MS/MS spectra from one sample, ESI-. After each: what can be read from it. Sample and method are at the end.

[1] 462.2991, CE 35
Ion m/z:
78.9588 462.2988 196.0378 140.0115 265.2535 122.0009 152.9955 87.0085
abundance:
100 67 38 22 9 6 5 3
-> Composition C23H45NO6P-; not identified further. Class: Glycerophospholipids. Estimated probability 1.00. Retention 9.6 min.

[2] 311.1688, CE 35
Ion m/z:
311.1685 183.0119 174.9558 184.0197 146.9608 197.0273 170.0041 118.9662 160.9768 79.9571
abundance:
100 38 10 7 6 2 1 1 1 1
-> Fragments: 197.0273 C9H9O3S-, 183.0119 C8H7O3S-. Composition C17H27O3S-; not identified further. Class: Benzene and substituted derivatives. Estimated probability 1.00. Retention 9.4 min.

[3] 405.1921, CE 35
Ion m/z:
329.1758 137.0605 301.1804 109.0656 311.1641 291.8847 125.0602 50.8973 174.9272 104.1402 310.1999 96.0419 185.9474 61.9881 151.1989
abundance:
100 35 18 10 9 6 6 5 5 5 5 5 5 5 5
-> [M+HCOO]- of C21H28O5. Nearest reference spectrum Cortisone, CC12CCC(=O)C=C1CCC1C2C(=O)CC2(C)C1CCC2(O)C(=O)CO; the fit is partial, so an isomer is as likely. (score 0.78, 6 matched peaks). Retention 8.8 min.

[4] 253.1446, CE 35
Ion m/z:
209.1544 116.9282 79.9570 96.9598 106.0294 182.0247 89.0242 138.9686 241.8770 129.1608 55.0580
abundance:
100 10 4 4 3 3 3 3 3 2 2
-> Composition C14H21O4-; not identified further. Estimated probability 1.00. Retention 9.4 min.

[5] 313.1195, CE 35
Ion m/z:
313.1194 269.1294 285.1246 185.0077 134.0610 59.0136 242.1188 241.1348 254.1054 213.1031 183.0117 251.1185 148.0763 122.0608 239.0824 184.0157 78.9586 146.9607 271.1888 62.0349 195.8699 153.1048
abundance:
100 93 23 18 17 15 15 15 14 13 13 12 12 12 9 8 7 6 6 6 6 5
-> Fragment formulas: 285.1246 C16H17N2O3-, 269.1294 C16H17N2O2-, 242.1188 C15H16NO2-, 241.1348 C15H17N2O-, 134.0610 C8H8NO-, 59.0136 C2H3O2-. Ion C17H17N2O4-, likely [M-H]- of C17H18N2O4; structure open. Estimated probability 0.86. Retention 9.3 min.
Candidates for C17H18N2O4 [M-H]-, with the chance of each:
  C=CC1=C(C)C(=O)NC1=Cc1[nH]c(C=O)c(CCC(=O)O)c1C 0.26
  C=CC1=C(C)C(=Cc2[nH]c(C=O)c(CCC(=O)O)c2C)NC1=O 0.16
  other 0.58

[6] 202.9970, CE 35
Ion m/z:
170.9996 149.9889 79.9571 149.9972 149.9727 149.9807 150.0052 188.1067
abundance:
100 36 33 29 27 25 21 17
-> Unknown. Retention 8.6 min.

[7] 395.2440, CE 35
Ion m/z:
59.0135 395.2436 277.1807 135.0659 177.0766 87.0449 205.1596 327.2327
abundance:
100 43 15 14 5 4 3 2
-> Fragment formulas: 277.1807 C17H25O3-, 59.0135 C2H3O2-. Composition C22H35O6-; not identified further. Estimated probability 1.00. Retention 9.7 min.

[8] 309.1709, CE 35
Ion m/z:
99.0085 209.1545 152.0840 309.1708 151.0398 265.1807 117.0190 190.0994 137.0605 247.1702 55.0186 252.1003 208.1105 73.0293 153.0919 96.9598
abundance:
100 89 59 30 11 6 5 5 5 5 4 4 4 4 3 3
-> Composition C17H25O5-; not identified further. Estimated probability 1.00. Retention 9.6 min.

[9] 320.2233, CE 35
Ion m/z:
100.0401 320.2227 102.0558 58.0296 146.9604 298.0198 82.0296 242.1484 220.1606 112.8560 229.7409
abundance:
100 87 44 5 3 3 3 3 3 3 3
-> Ion C19H30NO3-, likely [M-H]- of C19H31NO3; structure open. Class: Benzene and substituted derivatives. Estimated probability 0.99. Retention 9.7 min.
Candidates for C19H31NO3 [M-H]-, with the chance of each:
  CC(C)(C)c1cc(CCC(=O)NCCO)cc(C(C)(C)C)c1O 0.49
  other 0.51

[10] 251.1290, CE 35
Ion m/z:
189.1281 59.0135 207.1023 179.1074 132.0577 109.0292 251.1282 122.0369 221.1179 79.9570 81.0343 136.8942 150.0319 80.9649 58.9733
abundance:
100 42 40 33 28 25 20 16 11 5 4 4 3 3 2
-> Composition C14H19O4-; not identified further. Estimated probability 1.00. Retention 9.3 min.

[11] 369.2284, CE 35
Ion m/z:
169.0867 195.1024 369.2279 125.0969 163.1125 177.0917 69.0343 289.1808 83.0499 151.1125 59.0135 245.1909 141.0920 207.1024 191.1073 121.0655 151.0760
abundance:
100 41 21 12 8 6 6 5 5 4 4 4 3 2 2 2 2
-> [M-H]-, C20H34O6, CCCCCC(O)C=CC1OC(O)CC(O)C1CC=CCCCC(=O)O, TXB2 [level 2]. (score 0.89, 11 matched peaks). Retention 9.3 min.

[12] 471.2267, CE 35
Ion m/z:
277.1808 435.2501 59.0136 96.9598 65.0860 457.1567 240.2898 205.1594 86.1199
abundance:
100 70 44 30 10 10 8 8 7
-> Ion C23H36ClN2O6-, likely [M+Cl]- of C23H36N2O6; structure open. Class: Carboxylic acids and derivatives. Estimated probability 0.93. Retention 9.8 min.
Candidates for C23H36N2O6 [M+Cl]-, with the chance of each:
  CC(C)(C)c1cc(CCC(=O)OCCNC(=O)C(=O)NCCO)cc(C(C)(C)C)c1O (in silico) 0.21
  other 0.79

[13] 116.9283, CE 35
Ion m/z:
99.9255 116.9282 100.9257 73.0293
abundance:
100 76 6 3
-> Unassigned. Retention 9.6 min.

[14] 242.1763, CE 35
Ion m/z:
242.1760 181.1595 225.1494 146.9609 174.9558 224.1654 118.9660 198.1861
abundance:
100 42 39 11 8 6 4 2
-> Composition C13H24NO3-; not identified further. Class: Fatty Acyls. Estimated probability 1.00. Retention 9.2 min.

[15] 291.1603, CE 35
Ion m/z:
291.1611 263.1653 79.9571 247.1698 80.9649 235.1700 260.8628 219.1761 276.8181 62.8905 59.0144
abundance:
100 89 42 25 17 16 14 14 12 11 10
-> Ion C17H23O4-, likely [M-H]- of C17H24O4; structure open. Estimated probability 0.92. Retention 9.8 min.
Candidates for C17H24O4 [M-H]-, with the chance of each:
  3-(3,5-ditert-butyl-4-hydroxyphenyl)-2-oxopropanoic acid, CC(C)(C)c1cc(CC(=O)C(=O)O)cc(C(C)(C)C)c1O 0.28
  other 0.72

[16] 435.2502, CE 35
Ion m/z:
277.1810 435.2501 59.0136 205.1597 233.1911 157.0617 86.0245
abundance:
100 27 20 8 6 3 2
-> Assigned ions: 277.1810 C17H25O3-, 205.1597 C14H21O-, 59.0136 C2H3O2-. Ion C23H35N2O6-, likely [M-H]- of C23H36N2O6; structure open. Class: Carboxylic acids and derivatives. Estimated probability 0.97. Retention 9.8 min.
Candidates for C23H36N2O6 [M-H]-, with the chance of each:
  CC(C)(C)c1cc(CCC(=O)OCCNC(=O)C(=O)NCCO)cc(C(C)(C)C)c1O (in silico) 0.22
  other 0.78

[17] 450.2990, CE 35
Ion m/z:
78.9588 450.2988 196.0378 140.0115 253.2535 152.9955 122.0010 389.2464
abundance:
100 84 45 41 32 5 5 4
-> Main product ions: 253.2535 C17H33O-, 196.0378 C5H11NO5P-, 140.0115 C2H7NO4P-, 78.9588 O3P-. Composition C22H45NO6P-; not identified further. Class: Glycerophospholipids. Estimated probability 1.00. Retention 9.7 min.

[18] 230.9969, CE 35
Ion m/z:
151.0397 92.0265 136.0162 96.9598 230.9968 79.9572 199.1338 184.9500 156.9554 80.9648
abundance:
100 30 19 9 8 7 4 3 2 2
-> Assigned ions: 151.0397 C8H7O3-, 96.9598 HO4S-. Ion C8H7O6S-, likely [M-H]- of C8H8O6S; structure open. Estimated probability 0.99. Retention 9.2 min.
Candidates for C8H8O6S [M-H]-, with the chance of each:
  methyl-4-hydroxybenzoate O-sulfate, COC(=O)c1ccc(OS(=O)(=O)O)cc1 0.27
  Vanillin-4-sulfate, COc1cc(C=O)ccc1OS(=O)(=O)O 0.04
  COC(=O)c1cccc(OS(=O)(=O)O)c1 (in silico) 0.04
  other 0.65

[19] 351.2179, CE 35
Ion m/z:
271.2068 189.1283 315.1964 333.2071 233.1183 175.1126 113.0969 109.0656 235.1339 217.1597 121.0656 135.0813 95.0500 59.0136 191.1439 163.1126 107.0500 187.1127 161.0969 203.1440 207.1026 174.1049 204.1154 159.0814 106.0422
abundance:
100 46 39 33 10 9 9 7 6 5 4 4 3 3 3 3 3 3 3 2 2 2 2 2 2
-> Neutral losses: H4O2 (two waters) to 315.1964. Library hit: Prostaglandin E2; C20H32O5; [M-H]-; CCCCCC(O)C=CC1C(O)CC(=O)C1CC=CCCCC(=O)O. The spectrum does not separate it from prostaglandin h2 (CCCCCC(O)C=CC1C2CC(OO2)C1CC=CCCCC(=O)O). Retention 9.4 min.

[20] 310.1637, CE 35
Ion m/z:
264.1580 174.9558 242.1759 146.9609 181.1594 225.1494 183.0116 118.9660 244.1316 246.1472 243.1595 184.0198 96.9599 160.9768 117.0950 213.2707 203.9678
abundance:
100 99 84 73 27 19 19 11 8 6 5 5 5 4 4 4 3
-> Unknown. Retention 9.3 min.

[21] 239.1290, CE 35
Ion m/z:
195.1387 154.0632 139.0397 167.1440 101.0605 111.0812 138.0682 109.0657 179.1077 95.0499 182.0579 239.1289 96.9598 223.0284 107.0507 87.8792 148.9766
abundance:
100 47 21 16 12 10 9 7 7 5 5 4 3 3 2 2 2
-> Ion C13H19O4-, likely [M-H]- of C13H20O4; structure open. Estimated probability 0.98. Retention 9.6 min.
Candidates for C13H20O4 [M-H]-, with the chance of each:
  CC(C)CC(=O)C1=C(O)C(CC(C)C)OC1=O 0.07
  CC(C)(C)C(=O)C1(O)OC(=O)C=C1C(C)(C)C (in silico) 0.07
  other 0.86

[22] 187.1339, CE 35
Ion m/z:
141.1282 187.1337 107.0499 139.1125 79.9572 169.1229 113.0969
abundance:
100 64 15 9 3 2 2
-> Composition C10H19O3-; not identified further. Class: Fatty Acyls. Estimated probability 1.00. Retention 9.7 min.

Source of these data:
Sample origin: Homo sapiens
Acquired on: Thermo Fusion Tribrid Orbitrap
Material: colon biopsy
Treatment: after FMT-AID
Clinical group: ulcerative colitis
Sample metadata: chromatography: Reversed phase; ACQUITY UPLC CSH C18 (100 x 1 mm, 1.7 um); factor: Post-FMT
Dataset: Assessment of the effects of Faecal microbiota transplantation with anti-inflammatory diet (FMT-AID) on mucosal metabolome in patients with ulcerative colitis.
